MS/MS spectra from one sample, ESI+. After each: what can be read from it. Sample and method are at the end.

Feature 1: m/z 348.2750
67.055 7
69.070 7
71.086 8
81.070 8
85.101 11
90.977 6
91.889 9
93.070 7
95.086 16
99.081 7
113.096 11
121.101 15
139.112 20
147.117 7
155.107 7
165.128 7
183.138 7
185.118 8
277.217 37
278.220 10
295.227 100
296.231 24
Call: Likely formula C18H34O5 ([M+NH4]+, ion C18H38NO5+). Retention time: 4.1 min.
Annotated peaks: 67.055 C5H7+ | 69.070 C5H9+ | 71.086 C5H11+ | 81.070 C6H9+ | 85.101 C6H13+ | 93.070 C7H9+ | 95.086 C7H11+ | 99.081 C6H11O+ | 113.096 C7H13O+ | 121.101 C9H13+ | 139.112 C9H15O+ | 147.117 C11H15+ | 155.107 C9H15O2+ | 165.128 C11H17O+ | 183.138 C11H19O2+ | 185.118 C10H17O3+ | 277.217 C18H29O2+ (H9NO3 lost) | 295.227 C18H31O3+ (2 H2O + NH3 lost)

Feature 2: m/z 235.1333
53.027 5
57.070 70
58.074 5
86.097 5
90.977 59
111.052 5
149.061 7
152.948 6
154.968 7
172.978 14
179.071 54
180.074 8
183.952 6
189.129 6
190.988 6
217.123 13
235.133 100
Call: Likely formula C14H18O3 ([M+H]+, ion C14H19O3+). Retention time: 4.7 min.
Annotated peaks: 57.070 C4H9+ | 149.061 C9H9O2+ (C5H10O lost) | 179.071 C10H11O3+ (C4H8 lost) | 189.129 C13H17O+ (CH2O2 lost) | 217.123 C14H17O2+ (H2O lost) | 235.133 C14H19O3+ (precursor)
Possible structures for C14H18O3 [M+H]+ (probability): 7-tert-butyl-5,8-dihydroxy-3,4-dihydro-2H-naphthalen-1-one, CC(C)(C)c1cc(O)c2c(c1O)C(=O)CCC2 9% | 1-(3-acetyl-5-tert-butyl-2-hydroxyphenyl)ethanone, CC(=O)c1cc(C(C)(C)C)cc(C(C)=O)c1O 4% | CC(C)(C)c1cc(C(=O)O)c(O)c2c1CCC2 4% | none of these 83%

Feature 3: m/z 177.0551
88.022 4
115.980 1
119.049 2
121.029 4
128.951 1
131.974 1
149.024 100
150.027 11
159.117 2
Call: Composition C10H9O3+; not identified further. Possibly formed in the source. Retention time: 4.4 min.
Annotated peaks: 149.024 C8H5O3+ (C2H4 lost)

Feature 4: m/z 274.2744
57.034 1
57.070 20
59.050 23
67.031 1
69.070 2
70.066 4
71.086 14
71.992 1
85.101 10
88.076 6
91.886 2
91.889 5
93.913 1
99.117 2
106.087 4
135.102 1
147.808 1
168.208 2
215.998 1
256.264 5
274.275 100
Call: Composition C16H36NO2+; not identified further. Retention time: 6.1 min.
Annotated peaks: 57.034 C3H5O+ | 57.070 C4H9+ | 59.050 C3H7O+ | 69.070 C5H9+ | 70.066 C4H8N+ | 71.086 C5H11+ | 85.101 C6H13+ | 88.076 C4H10NO+ | 99.117 C7H15+ | 106.087 C4H12NO2+ | 256.264 C16H34NO+ (H2O lost) | 274.275 C16H36NO2+ (precursor)

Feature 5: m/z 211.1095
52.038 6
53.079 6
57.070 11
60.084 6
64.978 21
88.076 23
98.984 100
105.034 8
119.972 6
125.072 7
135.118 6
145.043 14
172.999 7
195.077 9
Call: Likely formula C8H19O4P ([M+H]+, ion C8H20O4P+). Likely class: Organic phosphoric acids and derivatives. Retention time: 5.3 min.
Annotated peaks: 57.070 C4H9+ | 98.984 H4O4P+
Possible structures for C8H19O4P [M+H]+ (probability): Di-n-butyl phosphate, CCCCOP(=O)(O)OCCCC 39% | Octyl dihydrogen phosphate, CCCCCCCCOP(=O)(O)O 6% | butyl 2-methylpropyl hydrogen phosphate, CCCCOP(=O)(O)OCC(C)C 5% | butyl tert-butyl hydrogen phosphate, CCCCOP(=O)(O)OC(C)(C)C 4% | none of these 46%

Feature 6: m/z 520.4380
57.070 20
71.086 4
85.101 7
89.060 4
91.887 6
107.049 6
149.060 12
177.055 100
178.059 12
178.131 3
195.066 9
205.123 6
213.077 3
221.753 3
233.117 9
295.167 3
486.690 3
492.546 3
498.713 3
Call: Likely formula C32H54O4 ([M+NH4]+, ion C32H58NO4+). Retention time: 7.6 min.
Annotated peaks: 57.070 C4H9+ | 71.086 C5H11+ | 85.101 C6H13+ | 107.049 C7H7O+ | 149.060 C9H9O2+ | 177.055 C10H9O3+ | 195.066 C10H11O4+ | 205.123 C13H17O2+ | 233.117 C14H17O3+

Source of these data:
MS platform: Q Exactive
Method: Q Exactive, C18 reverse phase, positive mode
Run type: blank
Study: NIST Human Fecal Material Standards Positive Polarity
